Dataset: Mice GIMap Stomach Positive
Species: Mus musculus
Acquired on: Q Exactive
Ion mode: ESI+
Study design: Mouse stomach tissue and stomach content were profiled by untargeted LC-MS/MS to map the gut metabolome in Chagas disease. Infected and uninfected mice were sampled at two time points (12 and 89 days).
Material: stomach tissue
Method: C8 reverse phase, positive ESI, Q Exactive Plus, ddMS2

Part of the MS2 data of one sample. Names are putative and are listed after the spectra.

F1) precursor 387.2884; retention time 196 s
55.0545=170
67.0543=162 [C5H7+]
69.0699=120
79.0541=138 [C6H7+]
81.0698=394 [C6H9+]
91.0541=161 [C7H7+]
93.0697=268 [C7H9+]
95.0854=308 [C7H11+]
105.0697=377 [C8H9+]
107.0853=325 [C8H11+]
109.1009=207 [C8H13+]
115.0751=153
119.0853=288 [C9H11+]
121.1009=156 [C9H13+]
123.1167=86
131.0854=187 [C10H11+]
133.1008=248 [C10H13+]
135.1166=181 [C10H15+]
143.0850=99 [C11H11+]
145.1009=245 [C11H13+]
147.1164=225 [C11H15+]
157.1011=112 [C12H13+]
159.1165=315 [C12H15+]
161.1322=211 [C12H17+]
165.0907=99
171.1166=121 [C13H15+]
173.1322=151 [C13H17+]
185.1319=121 [C14H17+]
199.1499=115
213.1637=120 [C16H21+]
239.1806=90
319.2409=91
337.2518=209
355.2634=105
369.2778=999 [C25H37O2+ (H2O lost)]
387.2854=578 [C25H39O3+ precursor]
F2) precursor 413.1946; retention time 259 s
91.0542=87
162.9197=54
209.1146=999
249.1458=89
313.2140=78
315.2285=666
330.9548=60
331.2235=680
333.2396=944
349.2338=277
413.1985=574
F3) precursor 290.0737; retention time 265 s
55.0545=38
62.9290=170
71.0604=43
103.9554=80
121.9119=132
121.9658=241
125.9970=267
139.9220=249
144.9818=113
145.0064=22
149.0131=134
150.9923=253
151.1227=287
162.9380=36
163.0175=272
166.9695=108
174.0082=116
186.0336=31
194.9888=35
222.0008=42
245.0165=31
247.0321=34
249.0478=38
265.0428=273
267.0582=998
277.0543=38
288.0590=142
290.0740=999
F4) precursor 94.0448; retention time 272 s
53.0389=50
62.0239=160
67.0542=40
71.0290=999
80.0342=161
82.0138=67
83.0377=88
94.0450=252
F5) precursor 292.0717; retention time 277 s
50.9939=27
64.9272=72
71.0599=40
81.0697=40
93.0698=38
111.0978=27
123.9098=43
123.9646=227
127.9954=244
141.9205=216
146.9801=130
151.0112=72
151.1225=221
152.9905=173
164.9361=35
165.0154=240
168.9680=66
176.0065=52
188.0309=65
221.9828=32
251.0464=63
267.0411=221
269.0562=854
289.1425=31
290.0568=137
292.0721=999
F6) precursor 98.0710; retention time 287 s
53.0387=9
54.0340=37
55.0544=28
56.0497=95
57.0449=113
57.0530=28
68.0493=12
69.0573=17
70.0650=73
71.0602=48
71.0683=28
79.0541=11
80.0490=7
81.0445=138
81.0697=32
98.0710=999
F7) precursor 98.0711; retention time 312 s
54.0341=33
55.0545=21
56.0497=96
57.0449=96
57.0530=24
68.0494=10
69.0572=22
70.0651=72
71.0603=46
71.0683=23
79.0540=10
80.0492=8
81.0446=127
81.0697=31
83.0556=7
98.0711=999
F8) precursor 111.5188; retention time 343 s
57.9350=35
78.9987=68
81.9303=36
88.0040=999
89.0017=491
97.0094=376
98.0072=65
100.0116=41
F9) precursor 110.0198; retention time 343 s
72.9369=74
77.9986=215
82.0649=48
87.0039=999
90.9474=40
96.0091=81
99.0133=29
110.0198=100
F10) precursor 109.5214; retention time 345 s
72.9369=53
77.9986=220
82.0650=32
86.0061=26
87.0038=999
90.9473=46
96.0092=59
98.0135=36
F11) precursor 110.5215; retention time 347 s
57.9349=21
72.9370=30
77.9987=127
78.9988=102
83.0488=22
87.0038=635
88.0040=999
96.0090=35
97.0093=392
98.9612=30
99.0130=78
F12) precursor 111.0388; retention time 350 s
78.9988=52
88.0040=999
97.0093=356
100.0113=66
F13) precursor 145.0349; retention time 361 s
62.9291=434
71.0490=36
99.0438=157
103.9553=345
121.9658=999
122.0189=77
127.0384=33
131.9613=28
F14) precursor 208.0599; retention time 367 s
84.9595=456
102.9700=47
116.0491=21
125.9859=104
134.0598=41 [C8H8NO+ (C2H2O3 lost)]
143.9965=70
144.0440=30
162.0545=999 [C9H8NO2+ (CH2O2 lost)]
167.0122=23
190.0495=54 [C10H8NO3+ (H2O lost)]
208.0596=54 [C10H10NO4+ precursor]
F15) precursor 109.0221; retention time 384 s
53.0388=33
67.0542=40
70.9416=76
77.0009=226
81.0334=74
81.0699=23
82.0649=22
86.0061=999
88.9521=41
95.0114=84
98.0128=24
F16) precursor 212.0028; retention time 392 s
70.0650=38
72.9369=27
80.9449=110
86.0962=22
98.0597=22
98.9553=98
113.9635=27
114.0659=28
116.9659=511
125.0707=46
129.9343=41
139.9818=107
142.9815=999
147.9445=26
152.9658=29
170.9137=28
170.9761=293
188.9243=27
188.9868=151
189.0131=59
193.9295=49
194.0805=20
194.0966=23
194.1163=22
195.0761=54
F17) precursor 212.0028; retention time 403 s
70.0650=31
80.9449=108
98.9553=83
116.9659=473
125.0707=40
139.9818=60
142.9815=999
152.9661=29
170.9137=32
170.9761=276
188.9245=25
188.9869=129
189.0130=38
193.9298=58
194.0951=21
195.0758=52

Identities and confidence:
F1 (387.2884): Level 3: C25H38O3 | [M+H]+ | 9-acetyl-17-hydroxy-10,14-dimethyl-20-oxahexacyclo[11.9.0.0<2,10>.0<4,9>.0<14, 19>.0<19,21>]docosane or isomer | CC(=O)C12CCCCC1CC1C3CC4OC45CC(O)CCC5(C)C3CCC12C
F2 (413.1946): Unassigned.
F3 (290.0737): No confident match or formula.
F4 (94.0448): Not annotated.
F5 (292.0717): No annotation.
F6 (98.0710): Unassigned.
F7 (98.0711): No confident match or formula.
F8 (111.5188): Unassigned.
F9 (110.0198): Unassigned.
F10 (109.5214): Unassigned.
F11 (110.5215): Not annotated.
F12 (111.0388): Unassigned.
F13 (145.0349): No confident match or formula.
F14 (208.0599): C10H10NO4+; most likely C10H9NO4 as [M+H]+. No structure assigned. Likely class: Indoles and derivatives. (p = 0.95).
Candidates for C10H9NO4 [M+H]+, with the chance of each: 2-(6-hydroxy-2-oxo-1,3-dihydroindol-3-yl)acetic acid, O=C(O)CC1C(=O)Nc2cc(O)ccc21: 9%; 2-(7-hydroxy-2-oxo-1,3-dihydroindol-3-yl)acetic acid, O=C(O)CC1C(=O)Nc2c(O)cccc21: 6%; 2-(5-hydroxy-2-oxo-1,3-dihydroindol-3-yl)acetic acid, O=C(O)CC1C(=O)Nc2ccc(O)cc21 (in silico): 4%; 2-(5,6-dihydroxy-1H-indol-3-yl)acetic acid, O=C(O)Cc1c[nH]c2cc(O)c(O)cc12: 3%; not listed: 78%
F15 (109.0221): No annotation.
F16 (212.0028): No annotation.
F17 (212.0028): Unknown.
